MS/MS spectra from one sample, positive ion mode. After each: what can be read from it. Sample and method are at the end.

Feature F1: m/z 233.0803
strong (>30%): 233.079 [precursor]
medium (5-30%): 215.070 [C13H11O3+ loss of H2O] 197.059 [C13H9O2+ loss of 2 H2O] 173.059 [C11H9O2+ loss of C2H4O2] 145.064 [C10H9O+ loss of C3H4O3] 215.106 215.142 187.075 [C12H11O2+ loss of CH2O2]
weak (<5%): 191.069 [C11H11O3+ loss of C2H2O] 175.111 205.085 [C12H13O3+ loss of CO] 187.111 173.132 173.096 205.122 191.106 187.148 135.080 [C9H11O+ loss of C4H2O3] 177.091 [C11H13O2+ loss of C2O2] 159.080 [C11H11O+ loss of C2H2O3] 159.117 163.075 [C10H11O2+ loss of C3H2O2] 191.143 189.127 147.080 [C10H11O+ loss of C3H2O3] 145.101 [C11H13+ loss of C2O4] 197.132 109.065 [C7H9O+ loss of C6H4O3] 161.096 [C11H13O+ loss of C2O3] 151.038 [C8H7O3+ loss of C5H6O] 163.111 205.051 95.049 [C6H7O+ loss of C7H6O3] 133.101 [C10H13+ loss of C3O4] 171.116 189.091
Annotation: Ion formula C13H13O4+; adduct and structure open. It comes off at 5.7 min.

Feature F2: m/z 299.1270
strong (>30%): 137.059 [C8H9O2+ loss of C10H10O2] 123.044 [C7H7O2+ loss of C11H12O2] 189.090 [C12H13O2+ loss of C6H6O2]
medium (5-30%): 299.126 [precursor] 151.075 [C9H11O2+ loss of C9H8O2] 171.080 [C12H11O+ loss of C6H8O3]
weak (<5%): 177.090 257.080 281.116 175.075 163.075 281.081
Annotation: Ion C18H19O4+, likely [M+H]+ of C18H18O4; structure open. It comes off at 5.9 min.

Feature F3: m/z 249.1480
strong (>30%): 249.147 [precursor] 175.111 [C12H15O+ loss of C3H6O2] 203.143 [C14H19O+ loss of CH2O2] 231.137 [C15H19O2+ loss of H2O]
medium (5-30%): 185.132 [C14H17+ loss of CH2O2 + H2O] 157.101 [C12H13+ loss of C3H8O3] 175.148 [C13H19+ loss of C2H2O3] 189.127 [C13H17O+ loss of C2H4O2] 213.127 [C15H17O+ loss of 2 H2O] 161.095 [C11H13O+ loss of C4H8O2] 119.085 [C9H11+ loss of C6H10O3]
weak (<5%): 147.117 [C11H15+ loss of C4H6O3] 145.101 [C11H13+ loss of C4H8O3] 191.106 [C12H15O2+ loss of C3H6O] 173.096 [C12H13O+ loss of C3H8O2] 189.090 [C12H13O2+ loss of C3H8O] 107.085 [C8H11+ loss of C7H10O3] 147.080 [C10H11O+ loss of C5H10O2] 231.101 175.075 [C11H11O2+ loss of C4H10O] 121.101 [C9H13+ loss of C6H8O3] 133.101 [C10H13+ loss of C5H8O3] 203.107 161.132 [C12H17+ loss of C3H4O3] 159.116 [C12H15+ loss of C3H6O3] 135.080 [C9H11O+ loss of C6H10O2] 95.085 161.060 207.137 121.064 165.090 193.085 221.152 153.091 177.127 97.064
Annotation: Ion formula C15H21O3+; adduct and structure open. Likely class: Prenol lipids. It comes off at 6.1 min.

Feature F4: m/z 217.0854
strong (>30%): 217.085 [precursor] 199.075 [C13H11O2+ loss of H2O]
medium (5-30%): 171.080 [C12H11O+ loss of CH2O2] 175.075 [C11H11O2+ loss of C2H2O] 147.080 [C10H11O+ loss of C3H2O2] 157.064 [C11H9O+ loss of C2H4O2] 145.064 [C10H9O+ loss of C3H4O2]
weak (<5%): 149.059 [C9H9O2+ loss of C4H4O] 173.059 [C11H9O2+ loss of C2H4O] 143.085 200.078 181.064 189.090 202.073 184.052 129.070 172.084
Annotation: Ion C13H13O3+, likely [M+H]+ of C13H12O3; structure open. It comes off at 6.3 min.

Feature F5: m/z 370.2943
strong (>30%): 370.294 [precursor]
medium (5-30%): 72.080 [C4H10N+] 123.116 [C9H15+]
weak (<5%): 154.159 [C10H20N+] 217.143 98.096 [C6H12N+] 124.120 81.069 [C6H9+] 73.084 154.122
Annotation: Level 3: C21H39NO4 | [M+H]+ | Methyl 1,2,2,6,6-pentamethyl-4-piperidinyl sebacate or isomer | COC(=O)CCCCCCCCC(=O)OC1CC(C)(C)N(C)C(C)(C)C1. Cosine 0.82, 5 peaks. It comes off at 6.5 min.

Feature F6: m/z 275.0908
strong (>30%): 215.070 [C13H11O3+ loss of C2H4O2]
medium (5-30%): 243.065 [C14H11O4+ loss of CH4O] 187.075 [C12H11O2+ loss of C3H4O3] 163.039 [C9H7O3+ loss of C6H8O2] 197.059 [C13H9O2+ loss of C2H6O3] 275.092 [precursor] 247.096 [C14H15O4+ loss of CO]
weak (<5%): 69.034 [C4H5O+] 261.075 [C14H13O5+ loss of CH2] 145.064 191.034 257.116
Annotation: Ion formula C15H15O5+; adduct and structure open. It comes off at 6.6 min.

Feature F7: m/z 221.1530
strong (>30%): 221.152 [precursor]
medium (5-30%): 203.142 [C14H19O+ loss of H2O] 161.132 [C12H17+ loss of C2H4O2] 163.111 [C11H15O+ loss of C3H6O] 159.116 [C12H15+ loss of C2H6O2] 161.096 [C11H13O+ loss of C3H8O] 203.106 175.111 [C12H15O+ loss of C2H6O] 175.147 [C13H19+ loss of CH2O2] 185.132 [C14H17+ loss of 2 H2O] 133.101 [C10H13+ loss of C4H8O2] 119.085 [C9H11+ loss of C5H10O2]
weak (<5%): 215.048 179.106 [C11H15O2+ loss of C3H6] 107.085 [C8H11+ loss of C6H10O2] 137.059 [C8H9O2+ loss of C6H12] 165.090 [C10H13O2+ loss of C4H8] 145.101 [C11H13+ loss of C3H8O2] 147.116 [C11H15+ loss of C3H6O2] 211.053 121.101 [C9H13+ loss of C5H8O2] 147.080 [C10H11O+ loss of C4H10O] 179.143 [C12H19O+ loss of C2H2O] 177.127 [C12H17O+ loss of C2H4O] 203.070 193.121 [C12H17O2+ loss of C2H4] 105.069 [C8H9+ loss of C6H12O2] 193.158 [C13H21O+ loss of CO] 201.033 193.086 197.038 149.096 [C10H13O+ loss of C4H8O] 123.080 [C8H11O+ loss of C6H10O] 187.053 177.090 [C11H13O2+ loss of C3H8] 175.075
Annotation: Ion formula C14H21O2+; adduct and structure open. It comes off at 6.6 min.

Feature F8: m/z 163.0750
strong (>30%): 163.075 [precursor] 105.033 [C7H5O+ loss of C3H6O]
weak (<5%): 139.982 135.080 145.101 145.064 107.085 135.044 121.101 135.117 121.065 91.054 117.070
Annotation: Ion formula C10H11O2+; adduct and structure open. It comes off at 6.6 min.

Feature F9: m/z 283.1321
strong (>30%): 121.064 [C8H9O+ loss of C10H10O2] 283.132 [precursor] 107.049 [C7H7O+ loss of C11H12O2]
medium (5-30%): 189.091 [C12H13O2+ loss of C6H6O] 135.080 [C9H11O+ loss of C9H8O2] 123.044 [C7H7O2+ loss of C11H12O] 171.080 [C12H11O+ loss of C6H8O2]
weak (<5%): 241.085 137.059 177.091 173.096 240.078 163.075 265.121
Annotation: Ion formula C18H19O3+; adduct and structure open. It comes off at 6.7 min.

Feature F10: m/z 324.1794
strong (>30%): 247.132 [C15H19O3+ loss of C2H7NO2] 229.122 [C15H17O2+ loss of C2H9NO3] 201.127 [C14H17O+ loss of C3H9NO4]
medium (5-30%): 183.116 [C14H15+ loss of C3H11NO5] 211.111 [C15H15O+ loss of C2H11NO4] 219.137 [C14H19O2+ loss of C3H7NO3] 173.059 [C11H9O2+ loss of C6H17NO3] 173.132 [C13H17+ loss of C4H9NO5]
weak (<5%): 265.143 [C15H21O4+ loss of C2H5NO] 192.106 187.075 306.177 309.076 296.132 306.116 175.110 187.110 171.079 296.099 301.008 306.082 107.084 141.902 121.063 143.084 191.103 93.068 267.315 97.063 163.805 232.843 159.079 185.924 278.182 165.090
Annotation: Ion C17H26NO5+, likely [M+NH4]+ of C17H22O5; structure open. Likely class: Prenol lipids. It comes off at 6.7 min.
Candidates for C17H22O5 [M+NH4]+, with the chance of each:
  Arnicolide A, CC(=O)OC1C2C(CC(C)C3C=CC(=O)C31C)OC(=O)C2C 0.12
  none of these 0.88

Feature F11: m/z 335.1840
strong (>30%): 335.183 [precursor] 289.179 [C18H25O3+ loss of CH2O2]
medium (5-30%): 243.174 [C17H23O+ loss of C2H4O4] 123.044 [C7H7O2+] 271.168 [C18H23O2+ loss of CH2O2 + H2O] 317.174 [C19H25O4+ loss of H2O]
weak (<5%): 205.119 225.164 [C17H21+ loss of C2H6O5] 275.126 307.097 317.210 303.157 303.122 277.142 273.184 207.102 177.091 275.092 291.157 317.080 275.163 261.148 193.085 219.100 137.046 149.096 179.107 293.081 191.106 123.080 175.075 137.060 153.091 219.137 121.101 151.039
Annotation: Ion C19H27O5+, likely [M+H]+ of C19H26O5; structure open. It comes off at 6.8 min.

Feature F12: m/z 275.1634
strong (>30%): 123.044 [C7H7O2+ loss of C10H16O] 275.162 [precursor] 147.116 [C11H15+ loss of C6H8O3] 83.049 [C5H7O+ loss of C12H16O2]
medium (5-30%): 257.153 [C17H21O2+ loss of H2O] 165.127 [C11H17O+ loss of C6H6O2] 121.101 [C9H13+ loss of C8H10O3] 137.059 [C8H9O2+ loss of C9H14O] 107.085 [C8H11+ loss of C9H12O3] 105.069 [C8H9+ loss of C9H14O3] 201.091 [C13H13O2+ loss of C4H10O] 149.059 [C9H9O2+ loss of C8H14O] 119.085 [C9H11+ loss of C8H12O3] 83.085 [C6H11+ loss of C11H12O3] 215.106 [C14H15O2+ loss of C3H8O]
weak (<5%): 187.075 [C12H11O2+ loss of C5H12O] 95.085 [C7H11+ loss of C10H12O3] 215.070 229.158 [C16H21O+ loss of CH2O2] 175.075 177.090 97.064 229.122 163.075 239.142 123.116 109.101 81.069 135.117 257.118 151.075 161.059 243.064 93.069 189.091 137.095
Annotation: Ion formula C17H23O3+; adduct and structure open. It comes off at 6.9 min.

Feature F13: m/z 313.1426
strong (>30%): 137.059 [C8H9O2+ loss of C11H12O2] 151.075 [C9H11O2+ loss of C10H10O2] 313.143 [precursor] 203.106 [C13H15O2+ loss of C6H6O2] 123.044 [C7H7O2+ loss of C12H14O2]
medium (5-30%): 189.091 [C12H13O2+ loss of C7H8O2] 171.080 [C12H11O+ loss of C7H10O3] 165.091 [C10H13O2+ loss of C9H8O2]
weak (<5%): 191.106 271.096 281.117 177.091 270.088
Annotation: Ion formula C19H21O4+; adduct and structure open. It comes off at 6.9 min.

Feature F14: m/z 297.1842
strong (>30%): 297.185 [precursor]
medium (5-30%): 251.179 [C19H23+ loss of CH2O2] 145.101 [C11H13+ loss of C9H12O2] 237.146 282.161 [C19H22O2+•] 95.085 [C7H11+] 237.110 279.101 282.051 269.117
weak (<5%): 195.116 [C15H15+ loss of C5H10O2] 236.157 251.106 255.101 269.079 127.075 [C7H11O2+ loss of C13H14] 279.067 209.132 [C16H17+ loss of C4H8O2] 265.086 213.160 279.133 237.090 157.101 [C12H13+ loss of C8H12O2] 107.085 [C8H11+ loss of C12H14O2] 169.100 [C13H13+ loss of C7H12O2] 265.048 93.069 [C7H9+] 269.152 [C18H21O2+ loss of C2H4] 155.106 [C9H15O2+ loss of C11H10] 119.085 [C9H11+ loss of C11H14O2] 123.116 [C9H15+ loss of C11H10O2] 81.070 [C6H9+] 123.080 [C8H11O+ loss of C12H14O] 219.137 [C14H19O2+ loss of C6H6] 261.147 211.148 [C16H19+ loss of C4H6O2]
Annotation: Ion formula C20H25O2+; adduct and structure open. It comes off at 7.0 min.

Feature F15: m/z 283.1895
strong (>30%): 99.044 [C5H7O2+ loss of C11H20O2]
medium (5-30%): 191.142 [C13H19O+ loss of C3H8O3] 167.143 [C11H19O+ loss of C5H8O3] 133.101 [C10H13+ loss of C6H14O4] 233.153 [C15H21O2+ loss of CH6O2] 173.132 [C13H17+ loss of C3H10O4] 135.116 [C10H15+ loss of C6H12O4]
weak (<5%): 71.049 [C4H7O+] 247.169 205.158 265.085 265.176 255.101 109.101 131.085 175.111 107.085 241.085 215.142 251.163 93.069 265.123 151.112 147.116 95.085 255.064 237.092 255.137 251.068 223.110 241.121 223.073 83.085 89.059 227.104 237.126
Annotation: Ion C16H27O4+, likely [M+H]+ of C16H26O4; structure open. It comes off at 7.2 min.

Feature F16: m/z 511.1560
strong (>30%): 265.107 [C14H17O5+] 511.155 [precursor]
medium (5-30%): 207.065 [C11H11O4+] 149.023 [C8H5O3+] 287.089 [C14H16NaO5+] 247.057 [C11H12NaO5+]
weak (<5%): 189.054 209.079 123.043 305.099 453.116 251.125 137.059 309.169 229.141 181.083 323.147 161.060 223.095 295.117 295.153 193.084 325.128 195.064 179.104 338.689 339.142 352.063 261.147 447.242 165.091 369.112 283.116 305.133
Annotation: Ion C25H28NaO10+, likely [M+Na]+ of C25H28O10; structure open. It comes off at 7.2 min.
Candidates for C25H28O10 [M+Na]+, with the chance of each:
  CC(O)COC(=O)c1ccc(C(=O)OCC(C)OC(=O)c2ccc(C(=O)OCC(C)O)cc2)cc1 0.25
  CC(O)COC(=O)c1ccccc1C(=O)OCC(C)OC(=O)c1ccccc1C(=O)OCC(C)O (in silico) 0.06
  none of these 0.69

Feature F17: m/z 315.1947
strong (>30%): 269.189 [C19H25O+ loss of CH2O2] 287.054 297.217 251.179 [C19H23+ loss of CH2O2 + H2O] 283.096 297.185 213.127 [C15H17O+ loss of C5H10O2] 287.200 [C19H27O2+ loss of CO] 300.063 187.111 [C13H15O+ loss of C7H12O2]
medium (5-30%): 259.132 [C16H19O3+ loss of C4H8] 191.069 [C11H11O3+ loss of C9H16] 163.076 [C10H11O2+ loss of C10H16O] 282.052 269.153 [C18H21O2+ loss of C2H6O] 297.113 255.102
Annotation: Ion formula C20H27O3+; adduct and structure open. It comes off at 7.3 min.

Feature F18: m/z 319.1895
strong (>30%): 319.188 [precursor] 273.184 [C18H25O2+ loss of CH2O2]
medium (5-30%): 255.174 [C18H23O+ loss of CH2O2 + H2O] 291.195 [C18H27O3+ loss of CO] 245.189 [C17H25O+ loss of C2H2O3] 301.179 [C19H25O3+ loss of H2O] 227.179 [C17H23+ loss of C2H4O4] 211.147 [C16H19+ loss of C3H8O4]
weak (<5%): 237.163 [C18H21+ loss of CH6O4] 243.174 [C17H23O+ loss of C2H4O3] 283.168 [C19H23O2+ loss of 2 H2O] 275.163 [C17H23O3+ loss of C2H4O] 191.106 [C12H15O2+ loss of C7H12O2] 257.189 [C18H25O+ loss of CH2O3] 125.096 [C8H13O+ loss of C11H14O3] 277.144 [C16H21O4+ loss of C3H6] 149.096 [C10H13O+ loss of C9H14O3] 259.168 [C17H23O2+ loss of C2H4O2] 301.215 233.117 [C14H17O3+ loss of C5H10O] 229.159 [C16H21O+ loss of C3H6O3] 193.121 [C12H17O2+ loss of C7H10O2] 257.153 [C17H21O2+ loss of C2H6O2] 217.122 95.085 301.143 245.116 81.070 145.101 163.111 259.131 256.263 213.163 147.116 107.085 197.133
Annotation: Ion formula C19H27O4+; adduct and structure open. It comes off at 7.4 min.

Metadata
Source given for the study: environmental samples
Instrument: LTQ Orbitrap Elite
Material: sea spray aerosol on filter
Study: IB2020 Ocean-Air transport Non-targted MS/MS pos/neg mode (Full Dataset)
